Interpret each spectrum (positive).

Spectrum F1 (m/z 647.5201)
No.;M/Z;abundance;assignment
1;184.0755;6;
2;333.2382;12;
3;335.2534;100;C19H36NaO3+
4;336.2569;20;
Annotation: The ion is C38H72NaO6+. It comes off at 454 s.

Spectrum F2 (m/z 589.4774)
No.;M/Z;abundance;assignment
1;331.2241;3;C19H32NaO3+
2;333.2372;71;C19H34NaO3+
3;334.2404;15;
4;335.2516;5;C19H36NaO3+
5;587.4596;3;
6;589.4774;100;C35H66NaO5+ (precursor)
Annotation: Ion C35H66NaO5+, likely [M+Na]+ of C35H66O5; structure open. It comes off at 582 s.

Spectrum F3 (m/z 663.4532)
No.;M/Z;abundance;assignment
1;221.1130;6;
2;297.1346;5;
3;383.1412;13;C22H24O4P+
4;384.1472;4;
5;439.2029;43;C26H32O4P+
6;440.2106;9;
7;495.2610;100;C30H40O4P+
8;496.2667;37;
9;497.2633;5;
10;551.3287;57;C34H48O4P+
11;552.3246;20;
12;553.3384;5;C34H50O4P+
13;607.3942;19;C38H56O4P+ (C4H8 lost)
14;608.3997;9;
15;661.5312;11;
16;663.4528;8;C42H64O4P+ (precursor)
Annotation: The ion is C42H64O4P+. Likely class: Organic phosphoric acids and derivatives. It comes off at 589 s.

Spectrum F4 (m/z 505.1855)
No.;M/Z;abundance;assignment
1;104.0551;3;
2;182.0974;100;C13H12N+
3;183.1003;15;
4;225.1029;19;C14H13N2O+
5;226.1085;4;
6;253.0952;21;
7;254.0994;4;
Annotation: The ion is C30H25N4O4+. It comes off at 248 s.
Structure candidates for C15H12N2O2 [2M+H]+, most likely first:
- phenytoin, O=C1NC(=O)C(c2ccccc2)(c2ccccc2)N1: 0.30
- 1,5-diphenylimidazolidine-2,4-dione, O=C1NC(=O)N(c2ccccc2)C1c1ccccc1: 0.04
- 2-amino-5,5-diphenyl-1,3-oxazol-4-one, NC1=NC(=O)C(c2ccccc2)(c2ccccc2)O1: 0.03
- not listed: 0.63

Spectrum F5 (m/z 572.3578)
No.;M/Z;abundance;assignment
1;109.1030;6;
2;126.0220;12;C2H8NO3S+
3;145.1038;19;C8H17S+
4;147.1178;4;C11H15+
5;157.1070;5;
6;159.1171;15;C12H15+
7;161.1362;7;C9H21S+
8;171.1203;6;C10H19S+
9;173.1327;7;C13H17+
10;185.1327;10;C14H17+
11;187.1468;6;C14H19+
12;199.1495;9;
13;201.1610;8;
14;213.1651;20;
15;215.1780;4;C16H23+
16;227.1794;17;C17H23+
17;236.0917;9;
18;241.1946;12;C18H25+
19;253.1948;28;C19H25+
20;255.2117;17;
21;262.1089;5;
22;264.1263;20;C11H22NO4S+
23;265.1316;5;
24;267.2049;5;
25;281.2287;8;
26;365.3185;10;
27;375.3047;5;
28;393.3134;57;
29;394.3119;17;
30;410.2366;5;
31;504.3076;4;
32;518.3268;100;C30H48NO4S+ (3 H2O lost)
33;519.3320;38;
34;520.3314;11;
35;570.2707;5;
36;570.3067;5;
Annotation: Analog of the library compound (CC(CCC(=O)NCCS(=O)(=O)O)C1C(O)CC2C3C(O)CC4CC(O)CCC4(C)C3CCC21C); mass difference +56.0626, +C4H8. 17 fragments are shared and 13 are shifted. Likely C30H53NO7S, observed as [M+H]+. The link is tentative. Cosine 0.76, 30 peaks. It comes off at 300 s.

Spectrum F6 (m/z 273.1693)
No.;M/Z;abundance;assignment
1;95.0894;10;
2;97.0626;7;
3;99.0487;6;
4;105.0723;12;
5;107.0526;14;
6;107.0886;25;
7;111.0465;98;
8;111.0836;36;
9;112.0495;8;
10;112.0864;6;
11;115.0451;7;
12;117.0670;5;
13;119.0842;10;C9H11+
14;121.0676;6;
15;121.1059;28;
16;125.0631;7;
17;129.0674;5;
18;131.0869;13;C10H11+
19;133.1033;8;
20;135.0785;9;C9H11O+
21;135.1176;48;C10H15+
22;145.1038;47;
23;147.0851;10;
24;147.1203;8;
25;149.0978;17;C10H13O+
26;153.1287;100;C10H17O+
27;154.1340;14;
28;163.1128;83;C11H15O+
29;164.1136;8;
30;173.0984;20;
31;181.1222;88;C11H17O2+ (C3H8O3 lost)
32;182.1262;16;
33;191.1078;49;C12H15O2+ (C2H10O3 lost)
34;192.1151;7;
35;209.1178;17;C12H17O3+ (C2H8O2 lost)
36;227.1278;17;C12H19O4+ (C2H6O lost)
Annotation: Ion C14H25O5+, likely [M+H]+ of C14H24O5; structure open. It comes off at 303 s.

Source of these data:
Source given for the study: animalia
Instrument: maXis
Preparation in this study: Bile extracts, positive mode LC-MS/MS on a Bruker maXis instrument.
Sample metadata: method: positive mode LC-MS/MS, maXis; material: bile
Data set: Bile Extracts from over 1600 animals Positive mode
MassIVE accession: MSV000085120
